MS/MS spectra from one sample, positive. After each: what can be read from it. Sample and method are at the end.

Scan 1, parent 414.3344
pic 107.085 / 2 (C8H11+)
pic 109.102 / 2 (C8H13+)
pic 114.091 / 2 (C6H12NO+)
pic 119.085 / 1 (C9H11+)
pic 121.101 / 3 (C9H13+)
pic 124.111 / 2 (C8H14N+)
pic 126.128 / 3 (C8H16N+)
pic 131.084 / 1
pic 133.102 / 3 (C10H13+)
pic 135.116 / 1 (C10H15+)
pic 145.102 / 2
pic 147.117 / 5 (C11H15+)
pic 151.114 / 1
pic 157.101 / 11 (C12H13+)
pic 158.105 / 1
pic 159.117 / 7 (C12H15+)
pic 160.120 / 1
pic 161.133 / 1
pic 171.116 / 2 (C13H15+)
pic 173.132 / 1 (C13H17+)
pic 175.112 / 5 (C12H15O+)
pic 183.115 / 1
pic 185.131 / 1
pic 197.133 / 3 (C15H17+)
pic 211.148 / 2 (C16H19+)
pic 212.149 / 1
pic 213.165 / 1
pic 225.164 / 1 (C17H21+)
pic 253.195 / 24 (C19H25+)
pic 254.199 / 5
pic 271.205 / 15 (C19H27O+)
pic 272.209 / 3
pic 273.217 / 1
pic 396.326 / 25 (C27H42NO+)
pic 397.328 / 6
pic 414.336 / 100 (C27H44NO2+ (precursor))
-> [M+H]+ of Solasodine (C27H43NO2); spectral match. C12C(CC3C4CC=C5CC(O)CCC5(C)C4CCC31C)OC1(CCC(C)CN1)C2C. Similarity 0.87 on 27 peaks. Elutes at 4.6 min.

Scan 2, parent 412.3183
pic 93.070 / 3 (C7H9+)
pic 107.049 / 2 (C7H7O+)
pic 107.084 / 3
pic 108.053 / 1
pic 109.101 / 1 (C8H13+)
pic 114.089 / 2
pic 121.102 / 1
pic 124.112 / 4 (C8H14N+)
pic 126.126 / 3
pic 127.110 / 2
pic 143.084 / 1
pic 147.077 / 3
pic 147.115 / 1
pic 149.132 / 14 (C11H17+)
pic 150.135 / 2
pic 159.081 / 6 (C11H11O+)
pic 161.097 / 2
pic 161.130 / 4
pic 173.094 / 3
pic 174.105 / 1
pic 175.111 / 3 (C12H15O+)
pic 187.114 / 1
pic 199.146 / 2
pic 201.127 / 1 (C14H17O+)
pic 213.128 / 2 (C15H17O+)
pic 213.167 / 1
pic 215.145 / 1
pic 241.157 / 1 (C17H21O+)
pic 269.190 / 27 (C19H25O+)
pic 270.191 / 6
pic 271.197 / 1
pic 394.266 / 2
pic 394.309 / 26 (C27H40NO+)
pic 395.309 / 8
pic 396.315 / 2
pic 412.321 / 100 (C27H42NO2+ (precursor))
-> The ion is C27H42NO2+. Confidence 1.00. Elutes at 4.9 min.

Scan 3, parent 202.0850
pic 91.055 / 6 (C7H7+)
pic 103.053 / 26 (C8H7+)
pic 104.058 / 4
pic 115.054 / 30 (C9H7+)
pic 116.061 / 3
pic 117.070 / 59 (C9H9+)
pic 118.073 / 4
pic 126.043 / 3
pic 127.054 / 39 (C10H7+)
pic 128.057 / 4
pic 131.047 / 6
pic 144.057 / 3
pic 145.064 / 100 (C10H9O+)
pic 146.068 / 8
pic 155.060 / 94
pic 156.063 / 8
-> The ion is C12H12NO2+. Confidence 1.00. Elutes at 4.4 min.

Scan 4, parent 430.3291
pic 105.066 / 1
pic 107.085 / 2 (C8H11+)
pic 108.081 / 1
pic 109.063 / 1
pic 114.093 / 3
pic 119.086 / 2 (C9H11+)
pic 124.112 / 3 (C8H14N+)
pic 125.114 / 1
pic 126.128 / 3 (C8H16N+)
pic 133.065 / 2 (C9H9O+)
pic 133.102 / 3
pic 145.048 / 1
pic 147.114 / 2
pic 149.134 / 1
pic 159.118 / 4
pic 161.094 / 1
pic 161.136 / 2
pic 164.138 / 1
pic 173.131 / 3 (C13H17+)
pic 174.138 / 1
pic 175.146 / 1
pic 191.105 / 1
pic 193.118 / 1
pic 199.148 / 1
pic 251.181 / 1
pic 255.208 / 1
pic 269.076 / 1
pic 269.186 / 2
pic 273.226 / 3
pic 287.201 / 31 (C19H27O2+)
pic 288.204 / 7
pic 337.207 / 1
pic 412.318 / 19 (C27H42NO2+)
pic 413.326 / 6 (C27H43NO2+•)
pic 414.326 / 2
pic 430.333 / 100 (C27H44NO3+ (precursor))
-> Likely formula C27H43NO3 ([M+H]+, ion C27H44NO3+). Likely class: Steroids and steroid derivatives. Confidence 0.93. Elutes at 4.6 min.
Candidates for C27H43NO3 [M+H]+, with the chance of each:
- 9% CC1CCC2(NC1)OC1CC3C4CCC5CC(O)C(=O)CC5(C)C4CCC3(C)C1C2C (in silico)
- 4% CC1CCC2(NC1)OC1C(O)C3C4CCC5CCC=C(O)C5(C)C4CCC3(C)C1C2C
- 3% CC1CCC2(NC1)OC1CC3C4CC(=O)C5CC(O)CCC5(C)C4CCC3(C)C1C2C (in silico)
- 84% other

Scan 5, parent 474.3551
pic 107.086 / 4
pic 121.100 / 3
pic 124.111 / 3
pic 131.085 / 9 (C10H11+)
pic 140.108 / 4
pic 145.101 / 4 (C11H13+)
pic 147.117 / 5 (C11H15+)
pic 148.118 / 2
pic 149.096 / 17 (C10H13O+)
pic 150.097 / 2
pic 159.117 / 5
pic 161.133 / 23 (C12H17+)
pic 162.133 / 7
pic 163.112 / 10 (C11H15O+)
pic 166.123 / 2
pic 173.131 / 3
pic 180.136 / 2
pic 215.180 / 2
pic 255.211 / 26 (C19H27+)
pic 256.212 / 7
pic 273.222 / 100 (C19H29O+)
pic 274.225 / 20
pic 275.223 / 2
pic 357.281 / 2
pic 385.310 / 20 (C26H41O2+)
pic 386.315 / 8
pic 396.324 / 18 (C27H42NO+)
pic 397.316 / 5
pic 398.323 / 2
pic 414.336 / 85 (C27H44NO2+)
pic 415.340 / 28
pic 416.345 / 2
pic 456.346 / 13 (C29H46NO3+)
pic 457.350 / 4
pic 474.357 / 21 (C29H48NO4+ (precursor))
-> The ion is C29H48NO4+. Confidence 0.99. Elutes at 4.8 min.

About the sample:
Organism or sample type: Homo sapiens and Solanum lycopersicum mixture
Mass spectrometer: maXis
Study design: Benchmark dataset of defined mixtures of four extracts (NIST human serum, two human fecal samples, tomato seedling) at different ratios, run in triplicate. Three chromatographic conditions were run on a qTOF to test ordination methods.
Sample: extract: 70/30 methanol/water, SPE Oasis HLB; serum percent: 25; material: mixture of human serum (NIST SRM 1950), human fecal extracts and tomato seedling extract
Study: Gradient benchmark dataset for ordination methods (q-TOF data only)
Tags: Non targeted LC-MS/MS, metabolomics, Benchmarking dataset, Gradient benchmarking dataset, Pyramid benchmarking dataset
